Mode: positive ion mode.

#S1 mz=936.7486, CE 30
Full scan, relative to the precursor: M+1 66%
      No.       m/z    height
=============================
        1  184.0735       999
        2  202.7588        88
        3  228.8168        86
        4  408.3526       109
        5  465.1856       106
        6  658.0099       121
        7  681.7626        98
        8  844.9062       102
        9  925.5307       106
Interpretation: Not annotated. RT = 3.2 min

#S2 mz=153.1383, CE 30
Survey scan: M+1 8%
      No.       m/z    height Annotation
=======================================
        1   83.0609        11 C4H7N2+ loss of C5H10
        2   93.0704         8 C7H9+ loss of C2H8N2
        3   97.0765        10 C5H9N2+ loss of C4H8
        4  109.0769         7 C6H9N2+ loss of C3H8
        5  110.0840        10
        6  111.0809         8
        7  123.0919        10 C7H11N2+ loss of C2H6
        8  124.0996        30
        9  138.1154         8
       10  153.1385       999 C9H17N2+ precursor
Interpretation: The ion is C9H17N2+. RT = 3.2 min

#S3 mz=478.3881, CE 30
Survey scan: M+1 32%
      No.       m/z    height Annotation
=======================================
        1   88.1128       999 C5H14N+
        2  102.1281        81 C6H16N+
        3  114.9282        24
        4  118.8416        28
Interpretation: The ion is C29H52NO4+. Likely class: Steroids and steroid derivatives. RT = 3.2 min

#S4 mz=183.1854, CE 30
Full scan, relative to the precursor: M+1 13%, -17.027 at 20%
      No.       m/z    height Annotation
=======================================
        1   71.0864       189  C5H11+
        2   84.0817        57 C5H10N+ loss of C6H13N
        3   86.0971       158 C5H12N+ loss of C6H11N
        4   95.0862        57 C7H11+ loss of C4H12N2
        5   98.0967       164 C6H12N+ loss of C5H11N
        6  100.1126       135 C6H14N+ loss of C5H9N
        7  113.1078        53 C6H13N2+ loss of C5H10
        8  123.0806       115
        9  165.1391        68
       10  183.1855       999 C11H23N2+ precursor
Interpretation: The ion is C11H23N2+. RT = 3.3 min.
Chance of each structure for C11H22N2 [M+H]+: N,N'-dipentylmethanediimine, CCCCCN=C=NCCCCC 0.10 | not listed 0.90

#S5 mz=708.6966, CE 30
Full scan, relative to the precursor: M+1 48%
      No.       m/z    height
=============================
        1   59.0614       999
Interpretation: No annotation. RT = 3.3 min

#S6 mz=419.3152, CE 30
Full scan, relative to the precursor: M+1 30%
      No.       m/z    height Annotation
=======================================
        1   56.8966        25
        2   57.0709       394   C4H9+
        3   61.0301        25
        4   70.9895        23
        5   71.0864       999  C5H11+
        6   84.0000        28
        7   85.1020       453  C6H13+
        8  127.1482        45  C9H19+
        9  149.0234       574 C8H5O3+
       10  149.8900        30
Interpretation: C26H43O4+ fits the precursor and fragments; [M+H]+ of C26H42O4. Structure not assigned. RT = 3.3 min

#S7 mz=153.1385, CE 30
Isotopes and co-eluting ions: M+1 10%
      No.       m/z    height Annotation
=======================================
        1   83.0609         7 C4H7N2+ loss of C5H10
        2   93.0706         8 C7H9+ loss of C2H8N2
        3   97.0765        12 C5H9N2+ loss of C4H8
        4  109.0766         6 C6H9N2+ loss of C3H8
        5  110.0842         8
        6  111.0808        13
        7  123.0924         6 C7H11N2+ loss of C2H6
        8  124.0997        27
        9  153.1386       999 C9H17N2+ precursor
Interpretation: The ion is C9H17N2+. RT = 3.4 min

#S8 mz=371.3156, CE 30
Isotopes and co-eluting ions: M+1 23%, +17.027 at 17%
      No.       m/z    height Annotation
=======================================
        1   55.0552        43   C4H7+
        2   57.0709       184 C4H9+ (piece *CCCC)
        3   71.0865       240  C5H11+
        4   83.0499        42  C5H7O+
        5  101.0603       437 C5H9O2+
        6  111.0444       441 C6H7O2+
        7  129.0548       999 C6H9O3+
        8  147.0653       441 C6H11O4+
        9  268.2635        75
       10  312.2986        21
Interpretation: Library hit: Di(2-ethylhexyl) adipate; C22H42O4; [M+H]+; CCCCC(CC)COC(=O)CCCCC(=O)OCC(CC)CCCC. Regioisomers cannot be ruled out by MS2. Compound class: Lipids and lipid-like molecules > Fatty Acyls. RT = 3.4 min

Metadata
Organism: Homo sapiens
Mass spectrometer: Thermo Q Exactive Orbitrap
Study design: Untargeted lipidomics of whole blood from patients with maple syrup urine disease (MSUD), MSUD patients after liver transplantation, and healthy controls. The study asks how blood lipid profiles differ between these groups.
Material: whole blood
Extract: methanol
Clinical group: healthy control
Method: reversed-phase C18, positive mode
Run details: chromatography: Reversed phase; Phenomenex Kinetex C18 (30 x 2.1mm,1.7um)
Project: Untargeted lipidomics characterization of blood samples from patients with maple syrup urine disease (MSUD) in comparison to healthy controls
Accession: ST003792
